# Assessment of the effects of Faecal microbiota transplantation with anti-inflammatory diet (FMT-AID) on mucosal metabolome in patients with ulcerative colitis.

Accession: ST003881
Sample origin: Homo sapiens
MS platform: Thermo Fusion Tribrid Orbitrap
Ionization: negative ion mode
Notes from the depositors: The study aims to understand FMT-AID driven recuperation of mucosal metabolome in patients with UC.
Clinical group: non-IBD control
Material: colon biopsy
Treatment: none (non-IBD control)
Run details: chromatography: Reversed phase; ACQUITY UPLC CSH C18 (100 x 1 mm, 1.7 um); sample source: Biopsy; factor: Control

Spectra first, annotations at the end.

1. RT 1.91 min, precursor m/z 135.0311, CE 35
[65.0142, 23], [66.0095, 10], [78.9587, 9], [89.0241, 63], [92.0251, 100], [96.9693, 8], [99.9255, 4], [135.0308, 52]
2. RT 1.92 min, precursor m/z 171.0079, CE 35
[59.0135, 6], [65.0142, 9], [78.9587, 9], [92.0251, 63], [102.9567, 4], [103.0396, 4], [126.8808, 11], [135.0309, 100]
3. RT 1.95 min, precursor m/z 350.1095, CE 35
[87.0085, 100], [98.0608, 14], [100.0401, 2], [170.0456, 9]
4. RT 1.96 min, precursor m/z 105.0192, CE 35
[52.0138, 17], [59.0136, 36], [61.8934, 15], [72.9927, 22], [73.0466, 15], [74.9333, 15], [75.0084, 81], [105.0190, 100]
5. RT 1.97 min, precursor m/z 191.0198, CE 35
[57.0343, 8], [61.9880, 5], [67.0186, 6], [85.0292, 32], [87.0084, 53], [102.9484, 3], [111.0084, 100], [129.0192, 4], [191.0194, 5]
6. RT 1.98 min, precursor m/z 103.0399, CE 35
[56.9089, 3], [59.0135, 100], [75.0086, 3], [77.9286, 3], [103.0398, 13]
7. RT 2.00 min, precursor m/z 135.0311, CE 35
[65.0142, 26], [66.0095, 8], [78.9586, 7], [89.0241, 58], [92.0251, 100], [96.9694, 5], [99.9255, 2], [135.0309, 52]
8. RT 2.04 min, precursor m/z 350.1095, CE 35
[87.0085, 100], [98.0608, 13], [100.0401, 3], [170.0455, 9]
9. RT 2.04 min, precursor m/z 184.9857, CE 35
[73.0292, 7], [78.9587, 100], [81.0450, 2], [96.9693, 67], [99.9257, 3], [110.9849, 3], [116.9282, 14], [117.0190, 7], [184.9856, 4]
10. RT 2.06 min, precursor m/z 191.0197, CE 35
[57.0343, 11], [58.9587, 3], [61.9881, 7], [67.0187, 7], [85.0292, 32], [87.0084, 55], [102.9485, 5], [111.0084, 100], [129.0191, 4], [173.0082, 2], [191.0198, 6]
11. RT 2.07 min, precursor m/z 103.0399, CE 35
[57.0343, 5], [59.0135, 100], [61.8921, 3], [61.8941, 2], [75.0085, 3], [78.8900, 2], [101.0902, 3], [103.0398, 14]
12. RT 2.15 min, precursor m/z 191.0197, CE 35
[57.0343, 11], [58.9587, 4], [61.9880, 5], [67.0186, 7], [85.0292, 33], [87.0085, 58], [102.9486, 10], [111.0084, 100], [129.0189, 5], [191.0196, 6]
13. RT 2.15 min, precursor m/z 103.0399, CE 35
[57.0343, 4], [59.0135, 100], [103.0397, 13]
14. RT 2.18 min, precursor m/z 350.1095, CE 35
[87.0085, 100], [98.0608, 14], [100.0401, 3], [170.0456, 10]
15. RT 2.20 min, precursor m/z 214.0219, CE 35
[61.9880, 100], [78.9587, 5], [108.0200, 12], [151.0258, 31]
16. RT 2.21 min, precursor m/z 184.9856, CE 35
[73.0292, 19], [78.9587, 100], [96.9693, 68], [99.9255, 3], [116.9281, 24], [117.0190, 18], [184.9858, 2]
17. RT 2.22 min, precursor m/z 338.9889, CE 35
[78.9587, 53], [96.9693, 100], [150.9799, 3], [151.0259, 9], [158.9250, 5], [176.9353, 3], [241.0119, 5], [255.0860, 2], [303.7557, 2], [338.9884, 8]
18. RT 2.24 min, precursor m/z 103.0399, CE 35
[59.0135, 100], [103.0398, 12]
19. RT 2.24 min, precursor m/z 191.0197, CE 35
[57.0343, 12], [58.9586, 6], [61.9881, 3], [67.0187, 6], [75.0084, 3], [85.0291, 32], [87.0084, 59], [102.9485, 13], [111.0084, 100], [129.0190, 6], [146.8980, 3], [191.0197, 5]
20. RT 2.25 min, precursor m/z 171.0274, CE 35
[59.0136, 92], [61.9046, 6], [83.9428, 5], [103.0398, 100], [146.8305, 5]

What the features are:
1 (135.0311): Ion formula C5H3N4O-; adduct and structure open.
2 (171.0079): Ion formula C5H4ClN4O-; adduct and structure open.
Candidates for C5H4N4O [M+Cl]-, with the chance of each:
- Hypoxanthine, Oc1ncnc2nc[nH]c12: 0.30
- other: 0.70
3 (350.1095): Fragment formulas: 170.0456 C7H8NO4-, 98.0608 C5H8NO-, 87.0085 C3H3O3-. Likely formula C13H21NO10 ([M-H]-, ion C13H20NO10-). Likely class: Organooxygen compounds.
Candidates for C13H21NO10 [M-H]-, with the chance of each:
- N-Acetyl-9-O-acetylneuraminic acid, CC(=O)NC1C(O)CC(O)(C(=O)O)OC1C(O)C(O)COC(C)=O: 0.47
- 7-O-Acetyl-N-acetylneuraminic acid, CC(=O)NC1C(O)CC(O)(C(=O)O)OC1C(OC(C)=O)C(O)CO: 0.10
- CC(=O)NC(C(O)CC(=O)C(=O)O)C(O)C(O)C(O)COC(C)=O: 0.05
- CC(=O)NC1C(O)CC(O)(C(=O)O)OC1C(O)C(CO)OC(C)=O: 0.04
- CC(=O)NC1C(OC(C)=O)CC(O)(C(=O)O)OC1C(O)C(O)CO: 0.03
- other: 0.31
4 (105.0192): Ion formula C3H5O4-; adduct and structure open. Likely class: Organooxygen compounds.
5 (191.0198): Citric acid, C6H8O7, [M-H]-, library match (level 2). SMILES O=C(O)CC(O)(CC(=O)O)C(=O)O. Compound class: Organic acids and derivatives > Carboxylic acids and derivatives.
6 (103.0399): Ion formula C4H7O3-; adduct and structure open.
7 (135.0311): Ion formula C5H3N4O-; adduct and structure open.
8 (350.1095): Likely formula C13H21NO10 ([M-H]-, ion C13H20NO10-). Likely class: Organooxygen compounds.
Candidates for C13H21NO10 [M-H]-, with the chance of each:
- N-Acetyl-9-O-acetylneuraminic acid, CC(=O)NC1C(O)CC(O)(C(=O)O)OC1C(O)C(O)COC(C)=O: 0.47
- 7-O-Acetyl-N-acetylneuraminic acid, CC(=O)NC1C(O)CC(O)(C(=O)O)OC1C(OC(C)=O)C(O)CO: 0.10
- CC(=O)NC(C(O)CC(=O)C(=O)O)C(O)C(O)C(O)COC(C)=O: 0.05
- CC(=O)NC1C(O)CC(O)(C(=O)O)OC1C(O)C(CO)OC(C)=O: 0.04
- CC(=O)NC1C(OC(C)=O)CC(O)(C(=O)O)OC1C(O)C(O)CO: 0.03
- other: 0.31
9 (184.9857): Likely formula C3H7O7P ([M-H]-, ion C3H6O7P-).
Candidates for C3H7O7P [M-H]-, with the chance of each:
- 2-phosphoglyceric acid, O=C(O)C(CO)OP(=O)(O)O: 0.34
- 3-phosphoglyceric acid, O=C(O)C(O)COP(=O)(O)O: 0.30
- phosphono 2,3-dihydroxypropanoate, O=C(OP(=O)(O)O)C(O)CO: 0.04
- other: 0.32
10 (191.0197): Peaks explained: 111.0084 C5H3O3-, 87.0084 C3H3O3-, 85.0292 C4H5O2-, 57.0343 C3H5O-. Putatively Citric acid (C6H8O7, [M-H]-): OC(=O)CC(O)(CC(=O)O)C(=O)O. (Organic acids and derivatives > Carboxylic acids and derivatives)
11 (103.0399): Ion formula C4H7O3-; adduct and structure open.
12 (191.0197): Putatively Citric acid (C6H8O7, [M-H]-): OC(CC(=O)O)(CC(=O)O)C(=O)O. Compound class: Organic acids and derivatives > Carboxylic acids and derivatives.
13 (103.0399): Ion formula C4H7O3-; adduct and structure open.
14 (350.1095): Likely formula C13H21NO10 ([M-H]-, ion C13H20NO10-). Likely class: Organooxygen compounds.
Candidates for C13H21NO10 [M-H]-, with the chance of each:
- N-Acetyl-9-O-acetylneuraminic acid, CC(=O)NC1C(O)CC(O)(C(=O)O)OC1C(O)C(O)COC(C)=O: 0.47
- 7-O-Acetyl-N-acetylneuraminic acid, CC(=O)NC1C(O)CC(O)(C(=O)O)OC1C(OC(C)=O)C(O)CO: 0.10
- CC(=O)NC(C(O)CC(=O)C(=O)O)C(O)C(O)C(O)COC(C)=O: 0.05
- CC(=O)NC1C(O)CC(O)(C(=O)O)OC1C(O)C(CO)OC(C)=O: 0.04
- CC(=O)NC1C(OC(C)=O)CC(O)(C(=O)O)OC1C(O)C(O)CO: 0.03
- other: 0.31
15 (214.0219): Tentative composition C5H4N5O5-.
16 (184.9856): Likely formula C3H7O7P ([M-H]-, ion C3H6O7P-).
Candidates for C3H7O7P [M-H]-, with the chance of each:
- 2-phosphoglyceric acid, O=C(O)C(CO)OP(=O)(O)O: 0.34
- 3-phosphoglyceric acid, O=C(O)C(O)COP(=O)(O)O: 0.30
- phosphono 2,3-dihydroxypropanoate, O=C(OP(=O)(O)O)C(O)CO: 0.04
- other: 0.32
17 (338.9889): Likely formula C6H14O12P2 ([M-H]-, ion C6H13O12P2-). Likely class: Organooxygen compounds.
Candidates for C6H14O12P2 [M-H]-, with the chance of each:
- Fosfructose, O=P(O)(O)OCC1OC(O)(COP(=O)(O)O)C(O)C1O: 0.30
- 1,6-di-O-phosphono-fructose, O=C(COP(=O)(O)O)C(O)C(O)C(O)COP(=O)(O)O: 0.14
- Fructose 2,6-bisphosphate, O=P(O)(O)OCC1OC(CO)(OP(=O)(O)O)C(O)C1O: 0.13
- other: 0.43
18 (103.0399): Ion formula C4H7O3-; adduct and structure open.
19 (191.0197): Level 2: Citric acid | C6H8O7 | [M-H]- | O=C(O)CC(O)(CC(=O)O)C(=O)O. Compound class: Organic acids and derivatives > Carboxylic acids and derivatives.
20 (171.0274): Ion formula C5H8NaO5-; adduct and structure open. This ion alone may not settle the call.
